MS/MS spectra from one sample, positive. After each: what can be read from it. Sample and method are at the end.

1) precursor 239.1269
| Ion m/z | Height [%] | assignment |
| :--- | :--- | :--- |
| 95.0860 | 4 | C7H11+ |
| 97.1029 | 3 |  |
| 99.0799 | 3 |  |
| 105.0344 | 16 | C7H5O+ |
| 115.0691 | 8 |  |
| 116.0576 | 3 |  |
| 117.0884 | 4 |  |
| 163.0110 | 9 |  |
| 163.0760 | 100 | C10H11O2+ (C3H8O2 lost) |
| 164.0737 | 11 |  |
| 221.1106 | 3 |  |
| 222.1253 | 3 |  |
Annotation: Likely formula C13H18O4 ([M+H]+, ion C13H19O4+). Estimated probability 0.96. Retention 4.2 min.
Possible structures for C13H18O4 [M+H]+ (probability): 1-(2-hydroxypropoxy)propan-2-yl benzoate, CC(O)COCC(C)OC(=O)c1ccccc1 (0.30); 3-(3-hydroxypropoxy)propyl benzoate, O=C(OCCCOCCCO)c1ccccc1 (0.12); 2-(2-hydroxypropoxy)propyl benzoate, CC(O)COC(C)COC(=O)c1ccccc1 (0.06); 1-(1-hydroxypropan-2-yloxy)propan-2-yl benzoate, CC(CO)OCC(C)OC(=O)c1ccccc1 (0.06); 2-(1-hydroxypropan-2-yloxy)propyl benzoate, CC(CO)OC(C)COC(=O)c1ccccc1 (0.03); none of these (0.43)

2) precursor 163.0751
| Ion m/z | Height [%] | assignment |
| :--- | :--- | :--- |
| 104.9958 | 2 |  |
| 105.0324 | 34 | C7H5O+ (C3H6O lost) |
| 106.0364 | 3 |  |
| 163.0738 | 100 | C10H11O2+ (precursor) |
Annotation: Ion formula C10H11O2+; adduct and structure open. Possibly formed in the source. Estimated probability 1.00. Retention 3.9 min.

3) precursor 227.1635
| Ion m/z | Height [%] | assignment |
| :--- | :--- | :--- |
| 96.0826 | 3 |  |
| 99.0460 | 9 |  |
| 99.0811 | 3 |  |
| 105.0686 | 4 | C8H9+ |
| 107.0885 | 3 |  |
| 109.0775 | 3 |  |
| 109.1006 | 26 | C8H13+ |
| 111.0835 | 2 |  |
| 121.0999 | 4 | C9H13+ |
| 123.0819 | 9 | C8H11O+ |
| 127.0754 | 10 | C7H11O2+ |
| 127.1110 | 71 | C8H15O+ |
| 128.1147 | 5 |  |
| 131.0881 | 4 |  |
| 133.0994 | 3 |  |
| 135.0538 | 2 |  |
| 139.1137 | 2 |  |
| 149.1064 | 5 |  |
| 149.1297 | 6 |  |
| 150.1422 | 4 |  |
| 151.0808 | 3 |  |
| 151.1071 | 13 |  |
| 152.0841 | 4 |  |
| 153.0910 | 3 |  |
| 163.1277 | 3 |  |
| 167.1397 | 9 |  |
| 169.0786 | 3 |  |
| 169.1217 | 13 | C10H17O2+ (C3H6O lost) |
| 173.1281 | 7 |  |
| 191.1440 | 11 | C13H19O+ (2 H2O lost) |
| 209.0944 | 5 |  |
| 209.1519 | 78 | C13H21O2+ (H2O lost) |
| 210.0956 | 3 |  |
| 210.1586 | 10 |  |
| 211.1333 | 3 |  |
| 227.1639 | 100 | C13H23O3+ (precursor) |
Annotation: Ion formula C13H23O3+; adduct and structure open. Estimated probability 1.00. Retention 2.9 min.

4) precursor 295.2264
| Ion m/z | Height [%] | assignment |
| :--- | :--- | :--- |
| 91.0347 | 6 |  |
| 95.0438 | 6 |  |
| 97.0868 | 5 |  |
| 97.1081 | 5 |  |
| 98.1066 | 5 |  |
| 99.0861 | 7 |  |
| 105.0664 | 13 |  |
| 107.0963 | 6 |  |
| 109.1060 | 6 |  |
| 111.0779 | 8 |  |
| 125.0819 | 5 |  |
| 133.0976 | 5 |  |
| 137.0981 | 9 |  |
| 151.1008 | 6 |  |
| 161.1294 | 10 |  |
| 163.1057 | 6 |  |
| 165.1294 | 11 |  |
| 171.1078 | 5 |  |
| 173.0652 | 6 |  |
| 179.1434 | 8 | C12H19O+ |
| 183.1463 | 9 |  |
| 189.1101 | 14 |  |
| 193.1147 | 5 |  |
| 201.1402 | 5 |  |
| 212.0924 | 7 |  |
| 235.0244 | 6 |  |
| 241.1784 | 8 | C14H25O3+ (C4H6 lost) |
| 249.2215 | 7 | C17H29O+ (CH2O2 lost) |
| 251.1688 | 6 |  |
| 259.1842 | 10 |  |
| 259.2123 | 15 |  |
| 277.2177 | 100 | C18H29O2+ (H2O lost) |
| 278.2156 | 17 |  |
| 293.1606 | 6 |  |
| 293.1981 | 6 |  |
| 295.2270 | 61 | C18H31O3+ (precursor) |
Annotation: Ion formula C18H31O3+; adduct and structure open. Estimated probability 0.98. Retention 4.2 min.
Possible structures for C18H30O3 [M+H]+ (probability): 8-(5-hexylfuran-2-yl)octanoic acid, CCCCCCc1ccc(CCCCCCCC(=O)O)o1 (0.07); none of these (0.93)

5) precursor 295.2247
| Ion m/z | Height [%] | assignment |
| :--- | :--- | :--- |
| 91.0491 | 5 |  |
| 93.0672 | 5 |  |
| 95.0531 | 5 |  |
| 95.0844 | 11 | C7H11+ |
| 97.1018 | 5 | C7H13+ |
| 99.0795 | 13 | C6H11O+ |
| 100.0814 | 4 |  |
| 107.0849 | 6 | C8H11+ |
| 109.1014 | 6 | C8H13+ |
| 125.0998 | 10 |  |
| 135.1202 | 9 |  |
| 147.1155 | 4 | C11H15+ |
| 151.0547 | 4 |  |
| 151.1097 | 8 |  |
| 152.1160 | 5 |  |
| 161.1308 | 4 | C12H17+ |
| 163.1132 | 8 | C11H15O+ |
| 165.1267 | 9 | C11H17O+ |
| 171.1070 | 5 |  |
| 172.1331 | 5 |  |
| 175.1438 | 4 |  |
| 179.1409 | 13 | C12H19O+ |
| 182.1625 | 4 |  |
| 189.1139 | 17 |  |
| 190.1158 | 10 |  |
| 231.2065 | 7 |  |
| 232.2126 | 7 |  |
| 259.2048 | 9 | C18H27O+ (2 H2O lost) |
| 261.1317 | 5 |  |
| 276.1848 | 6 |  |
| 277.1675 | 16 |  |
| 277.2128 | 100 | C18H29O2+ (H2O lost) |
| 278.1931 | 7 |  |
| 278.2164 | 12 |  |
| 279.2405 | 4 |  |
| 295.2253 | 96 | C18H31O3+ (precursor) |
Annotation: Ion formula C18H31O3+; adduct and structure open. Likely class: Fatty Acyls. Estimated probability 0.99. Retention 4.1 min.

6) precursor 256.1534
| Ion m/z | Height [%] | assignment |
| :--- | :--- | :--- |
| 105.0328 | 8 | C7H5O+ |
| 106.0401 | 3 |  |
| 117.0941 | 38 |  |
| 145.9113 | 4 |  |
| 159.0453 | 3 |  |
| 163.0750 | 100 | C10H11O2+ (C3H11NO2 lost) |
| 164.0762 | 13 |  |
| 173.0495 | 3 |  |
| 215.0229 | 7 |  |
| 222.1227 | 3 |  |
| 239.1261 | 47 | C13H19O4+ (NH3 lost) |
| 240.0965 | 5 |  |
| 240.1274 | 5 |  |
Annotation: Likely formula C13H18O4 ([M+NH4]+, ion C13H22NO4+). Estimated probability 0.97. Retention 4.1 min.

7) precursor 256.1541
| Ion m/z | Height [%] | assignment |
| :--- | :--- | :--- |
| 105.0340 | 16 | C7H5O+ |
| 117.0916 | 20 | C6H13O2+ |
| 123.0458 | 3 |  |
| 160.9905 | 5 |  |
| 163.0739 | 100 | C10H11O2+ (C3H11NO2 lost) |
| 164.0734 | 7 |  |
| 197.0050 | 4 |  |
| 215.0197 | 6 |  |
| 239.0788 | 4 |  |
| 239.1262 | 76 | C13H19O4+ (NH3 lost) |
| 240.1310 | 5 |  |
Annotation: Likely formula C13H18O4 ([M+NH4]+, ion C13H22NO4+). Likely class: Benzene and substituted derivatives. Estimated probability 0.98. Retention 4.1 min.

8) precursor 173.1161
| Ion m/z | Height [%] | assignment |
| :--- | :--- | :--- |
| 91.0540 | 4 |  |
| 94.0724 | 4 |  |
| 95.0850 | 10 | C7H11+ (C2H6O3 lost) |
| 101.0452 | 4 |  |
| 109.1008 | 16 | C8H13+ (CH2O2 + H2O lost) |
| 119.0836 | 5 | C9H11+ (3 H2O lost) |
| 127.0737 | 3 |  |
| 155.1062 | 100 | C9H15O2+ (H2O lost) |
| 156.1092 | 7 |  |
| 173.1152 | 11 | C9H17O3+ (precursor) |
Annotation: Likely formula C9H16O3 ([M+H]+, ion C9H17O3+). Estimated probability 0.96. Retention 3.7 min.
Possible structures for C9H16O3 [M+H]+ (probability): 4-oxononanoic acid, CCCCCC(=O)CCC(=O)O (0.20); 6-(2-hydroxybutyl)oxan-2-one, CCC(O)CC1CCCC(=O)O1 (0.06); none of these (0.74)

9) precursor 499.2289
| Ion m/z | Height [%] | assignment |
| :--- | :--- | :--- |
| 163.1173 | 7 |  |
| 174.0656 | 10 |  |
| 202.1090 | 6 |  |
| 204.1486 | 6 |  |
| 219.0679 | 8 |  |
| 219.1364 | 7 |  |
| 245.1416 | 7 |  |
| 251.0779 | 7 | C9H15O8+ |
| 259.0778 | 6 |  |
| 261.1124 | 100 |  |
| 262.1128 | 15 |  |
| 263.1396 | 6 | C17H20NaO+ |
| 269.1900 | 6 |  |
| 282.0639 | 6 |  |
| 284.0786 | 6 |  |
| 284.1773 | 5 |  |
| 285.1209 | 6 |  |
| 295.1874 | 10 |  |
| 314.0888 | 5 |  |
| 323.1715 | 5 | C14H27O8+ |
| 337.0760 | 7 |  |
| 337.1062 | 19 | C18H18NaO5+ |
| 338.1160 | 11 |  |
| 351.1224 | 8 | C19H20NaO5+ |
| 365.1442 | 6 |  |
| 379.0855 | 6 |  |
| 411.2399 | 6 |  |
| 417.0938 | 6 |  |
| 433.1693 | 6 |  |
| 437.2614 | 7 |  |
| 443.2963 | 6 |  |
| 461.2961 | 5 |  |
| 479.3047 | 5 |  |
| 484.3002 | 5 |  |
| 497.1523 | 8 |  |
| 497.2366 | 11 |  |
Annotation: Likely formula C13H18O4 ([2M+Na]+, ion C26H36NaO8+). This ion alone may not settle the call. Estimated probability 0.93. Retention 4.0 min.

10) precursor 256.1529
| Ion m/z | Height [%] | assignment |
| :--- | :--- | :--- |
| 105.0333 | 23 | C7H5O+ |
| 163.0744 | 100 | C10H11O2+ (C3H11NO2 lost) |
| 164.0778 | 10 |  |
| 215.0190 | 3 |  |
| 239.1283 | 15 | C13H19O4+ (NH3 lost) |
| 240.1324 | 6 |  |
Annotation: Likely formula C13H18O4 ([M+NH4]+, ion C13H22NO4+). Estimated probability 0.96. Retention 4.0 min.
Possible structures for C13H18O4 [M+NH4]+ (probability): 1-(2-hydroxypropoxy)propan-2-yl benzoate, CC(O)COCC(C)OC(=O)c1ccccc1 (0.28); 1-(1-hydroxypropan-2-yloxy)propan-2-yl benzoate, CC(CO)OCC(C)OC(=O)c1ccccc1 (0.09); 2-(2-hydroxypropoxy)propyl benzoate, CC(O)COC(C)COC(=O)c1ccccc1 (0.07); 2-(1-hydroxypropan-2-yloxy)propyl benzoate, CC(CO)OC(C)COC(=O)c1ccccc1 (0.03); none of these (0.53)

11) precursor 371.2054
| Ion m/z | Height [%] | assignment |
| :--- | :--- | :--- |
| 97.0637 | 5 | C6H9O+ |
| 109.0613 | 5 |  |
| 124.0403 | 4 |  |
| 127.0387 | 6 | C6H7O3+ |
| 133.1042 | 18 |  |
| 134.1041 | 8 |  |
| 137.0983 | 26 |  |
| 141.0919 | 4 | C8H13O2+ |
| 146.0580 | 6 |  |
| 151.1112 | 6 | C10H15O+ |
| 157.0830 | 6 |  |
| 163.1358 | 6 |  |
| 167.0710 | 5 | C9H11O3+ |
| 171.1028 | 7 | C9H15O3+ |
| 173.1365 | 4 |  |
| 185.1128 | 6 |  |
| 191.0898 | 6 | C8H15O5+ |
| 191.1438 | 100 | C13H19O+ |
| 192.1445 | 9 |  |
| 205.1181 | 5 |  |
| 209.1549 | 66 | C13H21O2+ |
| 210.1599 | 10 |  |
| 211.0897 | 6 |  |
| 223.0883 | 5 |  |
| 230.0728 | 4 |  |
| 249.0921 | 5 |  |
| 285.1057 | 6 |  |
| 296.0694 | 5 |  |
| 297.0822 | 6 |  |
| 311.0968 | 6 |  |
| 321.1289 | 5 |  |
| 327.1610 | 5 |  |
| 335.1392 | 5 |  |
| 351.2282 | 9 |  |
| 369.1845 | 16 |  |
| 369.2214 | 25 |  |
Annotation: Ion formula C19H31O7+; adduct and structure open. Estimated probability 0.91. Retention 3.0 min.

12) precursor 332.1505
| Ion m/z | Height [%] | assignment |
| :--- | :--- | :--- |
| 105.0291 | 5 |  |
| 118.0926 | 6 |  |
| 149.0597 | 100 | C9H9O2+ |
| 150.0667 | 13 |  |
| 176.9889 | 4 |  |
| 218.0523 | 3 |  |
| 315.1251 | 12 | C18H19O5+ (NH3 lost) |
| 315.3141 | 3 |  |
| 316.1334 | 4 |  |
Annotation: [M+NH4]+ of C18H18O5: Diethylene glycol dibenzoate, O=C(OCCOCCOC(=O)c1ccccc1)c1ccccc1. Likely class: Benzene and substituted derivatives. Estimated probability 0.95. Retention 1.4 min.
Possible structures for C18H18O5 [M+NH4]+ (probability): Diethylene glycol dibenzoate, O=C(OCCOCCOC(=O)c1ccccc1)c1ccccc1 (0.95); none of these (0.05)

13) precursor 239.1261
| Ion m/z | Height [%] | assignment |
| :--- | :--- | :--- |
| 105.0328 | 22 | C7H5O+ |
| 163.0738 | 100 | C10H11O2+ (C3H8O2 lost) |
| 164.0791 | 10 |  |
Annotation: Likely formula C13H18O4 ([M+H]+, ion C13H19O4+). Likely class: Benzene and substituted derivatives. Estimated probability 1.00. Retention 3.9 min.
Possible structures for C13H18O4 [M+H]+ (probability): 1-(2-hydroxypropoxy)propan-2-yl benzoate, CC(O)COCC(C)OC(=O)c1ccccc1 (0.30); 3-(3-hydroxypropoxy)propyl benzoate, O=C(OCCCOCCCO)c1ccccc1 (0.12); 2-(2-hydroxypropoxy)propyl benzoate, CC(O)COC(C)COC(=O)c1ccccc1 (0.06); 1-(1-hydroxypropan-2-yloxy)propan-2-yl benzoate, CC(CO)OCC(C)OC(=O)c1ccccc1 (0.06); 2-(1-hydroxypropan-2-yloxy)propyl benzoate, CC(CO)OC(C)COC(=O)c1ccccc1 (0.03); none of these (0.43)

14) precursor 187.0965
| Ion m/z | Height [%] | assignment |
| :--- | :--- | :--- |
| 95.0844 | 12 | C7H11+ (C2H4O4 lost) |
| 123.0802 | 34 | C8H11O+ (CH2O2 + H2O lost) |
| 124.1349 | 3 |  |
| 141.0904 | 17 | C8H13O2+ (CH2O2 lost) |
| 151.0699 | 15 |  |
| 152.0745 | 7 |  |
| 169.0851 | 11 | C9H13O3+ (H2O lost) |
| 170.0935 | 10 |  |
| 172.1061 | 7 |  |
| 187.0965 | 100 | C9H15O4+ (precursor) |
Annotation: Likely formula C9H14O4 ([M+H]+, ion C9H15O4+). Estimated probability 0.94. Retention 2.4 min.
Possible structures for C9H14O4 [M+H]+ (probability): 3-(7-oxooxepan-2-yl)propanoic acid, O=C(O)CCC1CCCCC(=O)O1 (0.06); none of these (0.94)

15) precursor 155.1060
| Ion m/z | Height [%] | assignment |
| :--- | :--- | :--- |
| 93.0681 | 4 | C7H9+ (C2H6O2 lost) |
| 95.0303 | 3 |  |
| 95.0509 | 6 | C6H7O+ (C3H8O lost) |
| 95.0853 | 7 | C7H11+ (C2H4O2 lost) |
| 109.1014 | 100 | C8H13+ (CH2O2 lost) |
| 110.1039 | 8 |  |
| 137.0959 | 11 | C9H13O+ (H2O lost) |
| 137.1265 | 3 |  |
| 155.1079 | 70 | C9H15O2+ (precursor) |
Annotation: Likely formula C9H14O2 ([M+H]+, ion C9H15O2+). Estimated probability 0.98. Retention 4.3 min.
Possible structures for C9H14O2 [M+H]+ (probability): 2-nonen-4-olide, CCCCCC1C=CC(=O)O1 (0.43); 2-butan-2-yl-2,3-dihydropyran-6-one, CCC(C)C1CC=CC(=O)O1 (0.05); 2-butyl-3-methyl-2H-furan-5-one, CCCCC1OC(=O)C=C1C (0.03); none of these (0.49)

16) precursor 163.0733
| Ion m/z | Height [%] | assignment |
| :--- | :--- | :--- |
| 105.0173 | 15 |  |
| 105.0327 | 28 | C7H5O+ (C3H6O lost) |
| 163.0733 | 100 |  |
Annotation: Ion formula C10H11O2+; adduct and structure open. Estimated probability 0.98. Retention 2.2 min.
Possible structures (probability): Allyl benzoate, C=CCOC(=O)c1ccccc1 as [M+H]+ (0.30); 3-hydroxypropyl benzoate, O=C(OCCCO)c1ccccc1 as [M+H-H2O]+ (0.13); Benzoylacetone, CC(=O)CC(=O)c1ccccc1 as [M+H]+ (0.11); none of these (0.46)

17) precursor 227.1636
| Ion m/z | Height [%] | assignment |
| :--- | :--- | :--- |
| 99.0451 | 4 | C5H7O2+ |
| 109.1002 | 12 | C8H13+ |
| 123.0795 | 7 | C8H11O+ |
| 125.0952 | 9 | C8H13O+ |
| 127.0764 | 6 | C7H11O2+ |
| 127.1105 | 29 | C8H15O+ |
| 128.1143 | 4 |  |
| 133.0997 | 3 |  |
| 151.1114 | 10 | C10H15O+ (C3H8O2 lost) |
| 167.1447 | 5 | C11H19O+ (C2H4O2 lost) |
| 169.1237 | 6 | C10H17O2+ (C3H6O lost) |
| 173.1288 | 7 |  |
| 191.1430 | 15 | C13H19O+ (2 H2O lost) |
| 209.1521 | 100 | C13H21O2+ (H2O lost) |
| 210.1550 | 11 |  |
| 227.1630 | 86 | C13H23O3+ (precursor) |
Annotation: Ion formula C13H23O3+; adduct and structure open. Estimated probability 1.00. Retention 3.0 min.

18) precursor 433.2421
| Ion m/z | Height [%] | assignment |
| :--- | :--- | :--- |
| 97.0988 | 5 |  |
| 107.0860 | 7 | C8H11+ |
| 109.1065 | 3 |  |
| 137.0964 | 4 | C9H13O+ |
| 171.0996 | 7 | C9H15O3+ |
| 181.0703 | 4 | C6H13O6+ |
| 189.1102 | 21 | C9H17O4+ |
| 190.0960 | 4 |  |
| 225.1157 | 5 |  |
| 225.1404 | 3 |  |
| 227.1285 | 48 | C12H19O4+ |
| 228.0923 | 4 |  |
| 228.1321 | 12 |  |
| 229.1382 | 4 |  |
| 233.0768 | 5 |  |
| 235.1393 | 6 |  |
| 241.1393 | 4 |  |
| 245.0768 | 5 |  |
| 245.1352 | 46 |  |
| 246.0869 | 4 |  |
| 246.1484 | 4 |  |
| 247.1548 | 4 | C12H23O5+ |
| 275.1269 | 6 |  |
| 293.1508 | 3 |  |
| 295.0768 | 3 |  |
| 295.1866 | 5 |  |
| 396.2450 | 4 |  |
| 397.2203 | 21 | C21H33O7+ (2 H2O lost) |
| 404.2020 | 3 |  |
| 415.1436 | 4 |  |
| 415.2304 | 100 | C21H35O8+ (H2O lost) |
| 416.2292 | 23 |  |
| 417.1604 | 4 |  |
| 422.7516 | 4 |  |
| 431.1661 | 5 |  |
| 431.2079 | 5 |  |
Annotation: Ion formula probably C21H37O9+. Retention 4.3 min.

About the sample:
Source given for the study: environmental samples
Acquired on: maXis
Material: soil swab near human cadaver
Setting: temperate forest facility
Method: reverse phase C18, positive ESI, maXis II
Treatment: cadaver decomposition
Project: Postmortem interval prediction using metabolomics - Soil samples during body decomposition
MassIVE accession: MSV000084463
